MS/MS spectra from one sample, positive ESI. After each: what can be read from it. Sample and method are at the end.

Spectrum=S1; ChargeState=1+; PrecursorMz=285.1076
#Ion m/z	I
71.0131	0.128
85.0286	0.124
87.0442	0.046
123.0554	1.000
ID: Level 3: related to the [M]+ ion of Nicotinamide riboside, NC(=O)c1ccc[n+](C2OC(CO)C(O)C2O)c1, with +CH2O (+30.0106 Da). That gives C12H17N2O6+. The scaffold is a hypothesis. It comes off at 18 s.
Fragment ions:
- 123.0554 C6H7N2O+
- 87.0442 C4H7O2+
- 85.0286 C4H5O2+
- 71.0131 C3H3O2+

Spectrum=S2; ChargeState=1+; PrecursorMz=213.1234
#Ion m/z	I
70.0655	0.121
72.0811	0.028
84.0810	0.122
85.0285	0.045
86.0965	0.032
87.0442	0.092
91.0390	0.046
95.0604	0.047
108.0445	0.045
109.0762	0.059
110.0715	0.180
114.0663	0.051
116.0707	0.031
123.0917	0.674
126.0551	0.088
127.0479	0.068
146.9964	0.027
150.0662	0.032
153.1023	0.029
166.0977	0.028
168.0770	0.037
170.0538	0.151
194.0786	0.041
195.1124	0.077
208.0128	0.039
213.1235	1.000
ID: Ion formula C10H17N2O3+; adduct and structure open. Confidence 0.98. It comes off at 18 s.
Possible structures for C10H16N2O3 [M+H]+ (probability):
- Pro-Pro, O=C(O)C1CCCN1C(=O)C1CCCN1, p=0.23
- something else, p=0.77
Fragment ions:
- 213.1235 C10H17N2O3+ (precursor)
- 195.1124 C10H15N2O2+ (H2O lost)
- 153.1023 C8H13N2O+ (C2H4O2 lost)
- 126.0551 C6H8NO2+ (C4H9NO lost)
- 123.0917 C7H11N2+ (C3H6O3 lost)
- 116.0707 C5H10NO2+ (C5H7NO lost)
- 109.0762 C6H9N2+
- 108.0445 C6H6NO+
- 95.0604 C5H7N2+
- 91.0390 C3H7O3+
- 87.0442 C4H7O2+
- 86.0965 C5H12N+
- 85.0285 C4H5O2+
- 84.0810 C5H10N+
- 72.0811 C4H10N+
- 70.0655 C4H8N+

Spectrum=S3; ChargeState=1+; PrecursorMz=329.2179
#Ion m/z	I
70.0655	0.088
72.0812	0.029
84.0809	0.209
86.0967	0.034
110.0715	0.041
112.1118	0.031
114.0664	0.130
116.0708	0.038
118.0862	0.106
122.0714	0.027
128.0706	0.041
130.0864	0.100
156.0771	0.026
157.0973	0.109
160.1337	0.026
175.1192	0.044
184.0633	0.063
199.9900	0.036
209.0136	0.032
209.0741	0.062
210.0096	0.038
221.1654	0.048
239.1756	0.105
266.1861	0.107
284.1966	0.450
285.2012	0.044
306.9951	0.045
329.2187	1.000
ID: Ion formula C15H29N4O4+; adduct and structure open. Likely class: Carboxylic acids and derivatives. Confidence 0.97. It comes off at 18 s.
Possible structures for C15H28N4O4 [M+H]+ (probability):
- NC(CCCCN=CCC=NCCCCC(N)C(=O)O)C(=O)O (in silico), p=0.14
- NC(CCCCN1C=CN(CCCCC(N)C(=O)O)C1)C(=O)O, p=0.09
- CC(C=NCCCCC(N)C(=O)O)=NCCCCC(N)C(=O)O (in silico), p=0.05
- something else, p=0.72
Fragment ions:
- 329.2187 C15H29N4O4+ (precursor)
- 284.1966 C14H26N3O3+ (CH3NO lost)
- 266.1861 C14H24N3O2+ (CH5NO2 lost)
- 239.1756 C13H23N2O2+ (C2H6N2O2 lost)
- 221.1654 C13H21N2O+
- 175.1192 C6H15N4O2+
- 160.1337 C8H18NO2+
- 157.0973 C7H13N2O2+
- 156.0771 C6H10N3O2+
- 130.0864 C6H12NO2+
- 128.0706 C6H10NO2+
- 122.0714 C6H8N3+
- 118.0862 C5H12NO2+
- 114.0664 C4H8N3O+
- 112.1118 C7H14N+
- 110.0715 C5H8N3+
- 86.0967 C5H12N+
- 84.0809 C5H10N+
- 72.0812 C4H10N+
- 70.0655 C4H8N+

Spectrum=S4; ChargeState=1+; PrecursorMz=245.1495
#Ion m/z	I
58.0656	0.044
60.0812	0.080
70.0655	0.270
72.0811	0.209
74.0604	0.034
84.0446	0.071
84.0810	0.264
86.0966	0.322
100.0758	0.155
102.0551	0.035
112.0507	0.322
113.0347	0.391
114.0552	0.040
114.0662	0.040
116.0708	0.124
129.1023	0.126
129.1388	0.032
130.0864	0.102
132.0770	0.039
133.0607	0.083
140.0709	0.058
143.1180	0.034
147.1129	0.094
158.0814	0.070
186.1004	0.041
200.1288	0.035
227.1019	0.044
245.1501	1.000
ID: Ion formula C11H21N2O4+; adduct and structure open. Likely class: Carboxylic acids and derivatives. Confidence 0.99. It comes off at 19 s.
Fragment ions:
- 245.1501 C11H21N2O4+ (precursor)
- 200.1288 C10H18NO3+ (CH3NO lost)
- 158.0814 C7H12NO3+ (C4H9NO lost)
- 147.1129 C6H15N2O2+ (C5H6O2 lost)
- 143.1180 C7H15N2O+
- 140.0709 C7H10NO2+
- 133.0607 C4H9N2O3+
- 130.0864 C6H12NO2+
- 129.1388 C7H17N2+
- 129.1023 C6H13N2O+
- 116.0708 C5H10NO2+
- 113.0347 C4H5N2O2+
- 102.0551 C4H8NO2+
- 100.0758 C5H10NO+
- 86.0966 C5H12N+
- 84.0810 C5H10N+
- 84.0446 C4H6NO+
- 74.0604 C3H8NO+
- 72.0811 C4H10N+
- 70.0655 C4H8N+
- 60.0812 C3H10N+
- 58.0656 C3H8N+

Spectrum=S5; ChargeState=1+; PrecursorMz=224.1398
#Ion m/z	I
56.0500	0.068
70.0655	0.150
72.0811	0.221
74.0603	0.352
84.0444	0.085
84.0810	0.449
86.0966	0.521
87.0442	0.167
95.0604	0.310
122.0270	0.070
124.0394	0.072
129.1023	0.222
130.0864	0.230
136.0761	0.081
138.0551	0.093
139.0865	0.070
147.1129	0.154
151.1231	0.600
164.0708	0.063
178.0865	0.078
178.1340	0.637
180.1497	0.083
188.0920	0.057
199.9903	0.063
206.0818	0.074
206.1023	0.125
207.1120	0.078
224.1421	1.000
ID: No confident match or formula. It comes off at 20 s.

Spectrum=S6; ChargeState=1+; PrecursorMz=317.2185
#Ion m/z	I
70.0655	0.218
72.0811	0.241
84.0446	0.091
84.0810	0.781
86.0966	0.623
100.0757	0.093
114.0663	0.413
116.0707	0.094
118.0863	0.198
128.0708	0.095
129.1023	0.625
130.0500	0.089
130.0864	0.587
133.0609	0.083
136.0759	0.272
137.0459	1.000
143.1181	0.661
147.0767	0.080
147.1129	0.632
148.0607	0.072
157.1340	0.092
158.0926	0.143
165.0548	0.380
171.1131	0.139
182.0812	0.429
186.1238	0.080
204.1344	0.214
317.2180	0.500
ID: Ion C14H29N4O4+, likely [M+H]+ of C14H28N4O4; structure open. Confidence 0.99. It comes off at 20 s.
Possible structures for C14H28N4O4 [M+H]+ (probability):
- glycylisoleucyllysine, CCC(C)C(NC(=O)CN)C(=O)NC(CCCCN)C(=O)O, p=0.06
- leucylglycyllysine, CC(C)CC(N)C(=O)NCC(=O)NC(CCCCN)C(=O)O, p=0.03
- isoleucylglycyllysine, CCC(C)C(N)C(=O)NCC(=O)NC(CCCCN)C(=O)O, p=0.03
- something else, p=0.88
Fragment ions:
- 317.2180 C14H29N4O4+ (precursor)
- 204.1344 C8H18N3O3+
- 186.1238 C8H16N3O2+
- 171.1131 C8H15N2O2+
- 165.0548 C9H9O3+
- 158.0926 C6H12N3O2+
- 157.1340 C8H17N2O+
- 148.0607 C5H10NO4+
- 147.1129 C6H15N2O2+
- 147.0767 C5H11N2O3+
- 143.1181 C7H15N2O+
- 137.0459 C5H5N4O+
- 136.0759 C8H10NO+
- 133.0609 C4H9N2O3+
- 130.0864 C6H12NO2+
- 130.0500 C5H8NO3+
- 129.1023 C6H13N2O+
- 128.0708 C6H10NO2+
- 118.0863 C5H12NO2+
- 114.0663 C4H8N3O+
- 100.0757 C5H10NO+
- 86.0966 C5H12N+
- 84.0810 C5H10N+
- 84.0446 C4H6NO+
- 72.0811 C4H10N+
- 70.0655 C4H8N+

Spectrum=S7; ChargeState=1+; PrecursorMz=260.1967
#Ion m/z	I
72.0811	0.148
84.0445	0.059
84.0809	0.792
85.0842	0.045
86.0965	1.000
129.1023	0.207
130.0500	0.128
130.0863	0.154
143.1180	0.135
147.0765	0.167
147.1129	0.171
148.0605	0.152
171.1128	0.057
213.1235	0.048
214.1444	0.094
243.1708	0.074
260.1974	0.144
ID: Ion C12H26N3O3+, likely [M+H]+ of C12H25N3O3; structure open. Likely class: Carboxylic acids and derivatives. Confidence 0.97. It comes off at 22 s.
Possible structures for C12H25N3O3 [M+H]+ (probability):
- isoleucyl-lysine, CCC(C)C(N)C(=O)NC(CCCCN)C(=O)O, p=0.17
- leucyllysine, CC(C)CC(N)C(=O)NC(CCCCN)C(=O)O, p=0.10
- H-Lys-Leu-OH, CC(C)CC(NC(=O)C(N)CCCCN)C(=O)O, p=0.04
- Lysyl-Isoleucine, CCC(C)C(NC(=O)C(N)CCCCN)C(=O)O, p=0.04
- something else, p=0.65
Fragment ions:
- 260.1974 C12H26N3O3+ (precursor)
- 243.1708 C12H23N2O3+ (NH3 lost)
- 214.1444 C11H20NO3+ (CH6N2 lost)
- 171.1128 C8H15N2O2+ (C4H11NO lost)
- 147.1129 C6H15N2O2+
- 147.0765 C5H11N2O3+
- 143.1180 C7H15N2O+
- 130.0863 C6H12NO2+
- 130.0500 C5H8NO3+
- 129.1023 C6H13N2O+
- 86.0965 C5H12N+
- 84.0809 C5H10N+
- 84.0445 C4H6NO+
- 72.0811 C4H10N+

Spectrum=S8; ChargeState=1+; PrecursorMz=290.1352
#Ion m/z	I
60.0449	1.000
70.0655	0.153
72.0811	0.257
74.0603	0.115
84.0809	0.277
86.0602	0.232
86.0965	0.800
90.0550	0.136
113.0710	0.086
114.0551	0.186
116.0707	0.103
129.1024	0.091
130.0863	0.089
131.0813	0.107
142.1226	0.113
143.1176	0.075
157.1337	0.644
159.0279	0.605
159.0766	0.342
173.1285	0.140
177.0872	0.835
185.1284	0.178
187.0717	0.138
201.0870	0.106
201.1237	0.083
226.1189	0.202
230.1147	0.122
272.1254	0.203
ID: Ion C11H20N3O6+, likely [M+H]+ of C11H19N3O6; structure open. Confidence 0.96. It comes off at 24 s.
Possible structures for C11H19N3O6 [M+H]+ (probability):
- CC(=O)NC(C)C(=O)NC(CO)C(=O)NC(C)C(=O)O (in silico), p=0.22
- something else, p=0.78
Fragment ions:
- 272.1254 C11H18N3O5+ (H2O lost)
- 226.1189 C10H16N3O3+ (CH2O2 + H2O lost)
- 201.1237 C9H17N2O3+ (C2H3NO3 lost)
- 201.0870 C8H13N2O4+ (C3H7NO2 lost)
- 187.0717 C7H11N2O4+
- 185.1284 C9H17N2O2+
- 177.0872 C6H13N2O4+
- 173.1285 C8H17N2O2+
- 159.0766 C6H11N2O3+
- 159.0279 C4H5N3O4+•
- 157.1337 C8H17N2O+
- 143.1176 C7H15N2O+
- 142.1226 C8H16NO+
- 131.0813 C5H11N2O2+
- 130.0863 C6H12NO2+
- 129.1024 C6H13N2O+
- 116.0707 C5H10NO2+
- 114.0551 C5H8NO2+
- 113.0710 C5H9N2O+
- 90.0550 C3H8NO2+
- 86.0965 C5H12N+
- 86.0602 C4H8NO+
- 84.0809 C5H10N+
- 74.0603 C3H8NO+
- 72.0811 C4H10N+
- 70.0655 C4H8N+
- 60.0449 C2H6NO+
